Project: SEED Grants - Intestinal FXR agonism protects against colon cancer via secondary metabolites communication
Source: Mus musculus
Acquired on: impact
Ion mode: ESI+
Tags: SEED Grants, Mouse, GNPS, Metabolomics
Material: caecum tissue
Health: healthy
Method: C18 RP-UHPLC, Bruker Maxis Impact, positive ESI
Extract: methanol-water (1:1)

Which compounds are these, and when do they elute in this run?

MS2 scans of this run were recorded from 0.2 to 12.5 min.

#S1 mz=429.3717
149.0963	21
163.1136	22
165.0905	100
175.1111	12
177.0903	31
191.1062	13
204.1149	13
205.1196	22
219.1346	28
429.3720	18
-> Ion formula C29H49O2+; adduct and structure open. tR 9.9 min.
Peak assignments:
149.0963 C10H13O+
165.0905 C10H13O2+
175.1111 C12H15O+
177.0903 C11H13O2+
191.1062 C12H15O2+
429.3720 precursor

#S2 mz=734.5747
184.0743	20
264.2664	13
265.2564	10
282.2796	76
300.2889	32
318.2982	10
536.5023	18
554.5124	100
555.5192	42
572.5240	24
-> Ion C40H80NO10+, likely [M+H]+ of C40H79NO10; structure open. tR 9.2 min.
Peak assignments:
184.0743 C12H10NO+
264.2664 C18H34N+
300.2889 C18H38NO2+
318.2982 C18H40NO3+
536.5023 C34H66NO3+
554.5124 C34H68NO4+
572.5240 C34H70NO5+

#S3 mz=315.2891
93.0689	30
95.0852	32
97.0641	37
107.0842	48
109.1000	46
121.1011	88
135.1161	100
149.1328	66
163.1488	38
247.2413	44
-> Ion C19H39O3+, likely [M+H]+ of C19H38O3; structure open. tR 8.0 min.
Peak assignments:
93.0689 C7H9+
95.0852 C7H11+
97.0641 C6H9O+
107.0842 C8H11+
109.1000 C8H13+
121.1011 C9H13+
135.1161 C10H15+
149.1328 C11H17+
247.2413 C18H31+ (loss of CH8O3)

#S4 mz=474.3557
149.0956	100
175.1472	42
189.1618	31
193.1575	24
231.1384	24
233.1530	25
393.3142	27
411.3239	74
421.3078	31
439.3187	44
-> Ion C29H48NO4+, likely [M+NH4]+ of C29H44O4; structure open. tR 6.4 min.
Possible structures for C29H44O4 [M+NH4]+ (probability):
6% CC(C)=CCCC1=C2C(CC3(C)C2CC(O)C2C4(C)CCC(O)C(C)C4CCC23C)OC1=O
3% 30-Norhederagenin, C=C1CCC2(C(=O)O)CCC3(C)C(=CCC4C5(C)CCC(O)C(C)(CO)C5CCC43C)C2C1
3% CC1CCCC2(C(=O)O)CCC3(C)C(=CCC4C5(C)CC(=O)C(O)C(C)(C)C5CCC43C)C12
88% not listed
Peak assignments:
149.0956 C10H13O+
175.1472 C13H19+
193.1575 C13H21O+
233.1530 C15H21O2+
393.3142 C28H41O+ (loss of CH7NO3)
411.3239 C28H43O2+ (loss of CH5NO2)
421.3078 C29H41O2+ (loss of 2 H2O + NH3)
439.3187 C29H43O3+ (loss of H2O + NH3)

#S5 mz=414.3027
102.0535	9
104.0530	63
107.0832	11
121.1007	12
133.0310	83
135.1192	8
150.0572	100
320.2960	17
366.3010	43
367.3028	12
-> C23H43NO3S, seen as [M+H]+: FA 18:1 amide of methionine. Double-bond position and branching are not determined. tR 8.0 min.
Peak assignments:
104.0530 C4H10NS+
121.1007 C9H13+
133.0310 C5H9O2S+
150.0572 C5H12NO2S+

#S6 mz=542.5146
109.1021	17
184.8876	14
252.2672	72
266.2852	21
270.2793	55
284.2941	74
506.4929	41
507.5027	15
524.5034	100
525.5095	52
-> Ion C33H68NO4+, likely [M+H]+ of C33H67NO4; structure open. tR 9.8 min.
Peak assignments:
252.2672 C17H34N+
270.2793 C17H36NO+
284.2941 C18H38NO+
506.4929 C33H64NO2+ (loss of 2 H2O)
524.5034 C33H66NO3+ (loss of H2O)

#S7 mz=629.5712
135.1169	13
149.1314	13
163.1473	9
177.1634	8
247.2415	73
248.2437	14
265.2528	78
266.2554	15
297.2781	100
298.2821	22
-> Ion formula C38H77O6+; adduct and structure open. tR 8.0 min.
Peak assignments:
135.1169 C10H15+
149.1314 C11H17+
163.1473 C12H19+
177.1634 C13H21+
247.2415 C18H31+
265.2528 C18H33O+
297.2781 C19H37O2+

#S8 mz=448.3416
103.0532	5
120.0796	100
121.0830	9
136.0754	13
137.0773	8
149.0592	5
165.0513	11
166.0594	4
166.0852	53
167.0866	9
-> Ion formula C27H46NO4+; adduct and structure open. tR 7.2 min.
Peak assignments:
103.0532 C8H7+
120.0796 C8H10N+
136.0754 C8H10NO+
149.0592 C9H9O2+
166.0852 C9H12NO2+

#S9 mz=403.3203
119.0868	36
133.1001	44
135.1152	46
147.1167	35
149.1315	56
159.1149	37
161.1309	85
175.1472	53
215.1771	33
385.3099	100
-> Ion formula C26H43O3+; adduct and structure open. tR 6.6 min.
Peak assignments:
133.1001 C10H13+
147.1167 C11H15+
149.1315 C11H17+
161.1309 C12H17+
175.1472 C13H19+
385.3099 C26H41O2+ (loss of H2O)

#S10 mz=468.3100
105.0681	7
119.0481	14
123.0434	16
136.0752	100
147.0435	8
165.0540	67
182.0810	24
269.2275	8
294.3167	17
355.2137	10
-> FA 20:4 amide of tyrosine, C29H41NO4, [M+H]+ (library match). The chain is known only by its carbons and double bonds. tR 7.2 min.
Peak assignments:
119.0481 C8H7O+
123.0434 C7H7O2+
136.0752 C8H10NO+
147.0435 C9H7O2+
165.0540 C9H9O3+
182.0810 C9H12NO3+

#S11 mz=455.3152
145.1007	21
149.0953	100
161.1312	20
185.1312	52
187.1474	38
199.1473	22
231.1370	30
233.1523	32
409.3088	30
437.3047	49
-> Ion formula C29H43O4+; adduct and structure open. tR 6.6 min.
Peak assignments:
145.1007 C11H13+
149.0953 C10H13O+
161.1312 C12H17+
185.1312 C14H17+
187.1474 C14H19+
199.1473 C15H19+
231.1370 C15H19O2+
233.1523 C15H21O2+
409.3088 C28H41O2+ (loss of CH2O2)
437.3047 C29H41O3+ (loss of H2O)

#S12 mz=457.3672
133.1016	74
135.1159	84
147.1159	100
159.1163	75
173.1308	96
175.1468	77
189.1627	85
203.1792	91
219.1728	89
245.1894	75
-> Ion formula C30H49O3+; adduct and structure open. tR 6.5 min.
Peak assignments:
135.1159 C10H15+
147.1159 C11H15+
159.1163 C12H15+
173.1308 C13H17+
175.1468 C13H19+
189.1627 C14H21+
203.1792 C15H23+
219.1728 C15H23O+
245.1894 C17H25O+

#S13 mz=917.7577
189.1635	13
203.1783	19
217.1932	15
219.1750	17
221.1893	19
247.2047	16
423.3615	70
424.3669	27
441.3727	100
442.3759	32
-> Ion formula C60H101O6+; adduct and structure open. tR 7.3 min.
Peak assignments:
189.1635 C14H21+
203.1783 C15H23+
217.1932 C16H25+
221.1893 C15H25O+
247.2047 C17H27O+
423.3615 C30H47O+
441.3727 C30H49O2+

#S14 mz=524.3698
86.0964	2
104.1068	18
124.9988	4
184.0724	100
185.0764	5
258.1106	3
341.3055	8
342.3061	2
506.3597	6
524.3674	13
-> Level 3: LPC 18:0 | C26H54NO7P | [M+H]+. tR 7.2 min.
Peak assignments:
104.1068 C5H14NO+
124.9988 C2H6O4P+
184.0724 C5H15NO4P+
506.3597 C26H53NO6P+ (loss of H2O)
524.3674 precursor

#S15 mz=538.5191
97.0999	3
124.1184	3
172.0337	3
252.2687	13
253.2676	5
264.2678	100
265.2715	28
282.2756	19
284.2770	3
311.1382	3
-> Level 3: Cer 18:1;O2/16:0 | C34H67NO3 | [M+H]+. Double-bond positions are not determined. tR 10.5 min.
Peak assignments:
252.2687 C17H34N+
264.2678 C18H34N+

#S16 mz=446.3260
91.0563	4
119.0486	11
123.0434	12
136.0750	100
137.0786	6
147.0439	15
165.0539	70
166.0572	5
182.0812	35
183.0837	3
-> Ion formula C27H44NO4+; adduct and structure open. tR 7.6 min.
Peak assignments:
119.0486 C8H7O+
123.0434 C7H7O2+
136.0750 C8H10NO+
147.0439 C9H7O2+
165.0539 C9H9O3+
182.0812 C9H12NO3+

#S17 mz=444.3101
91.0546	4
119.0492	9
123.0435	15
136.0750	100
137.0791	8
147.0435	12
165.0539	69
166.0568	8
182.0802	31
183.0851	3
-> Lipid FA 18:2 amide of tyrosine (C27H41NO4, [M+H]+), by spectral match. The chain is known only by its carbons and double bonds. tR 7.2 min.
Peak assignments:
91.0546 C7H7+
119.0492 C8H7O+
123.0435 C7H7O2+
136.0750 C8H10NO+
147.0435 C9H7O2+
165.0539 C9H9O3+
182.0802 C9H12NO3+
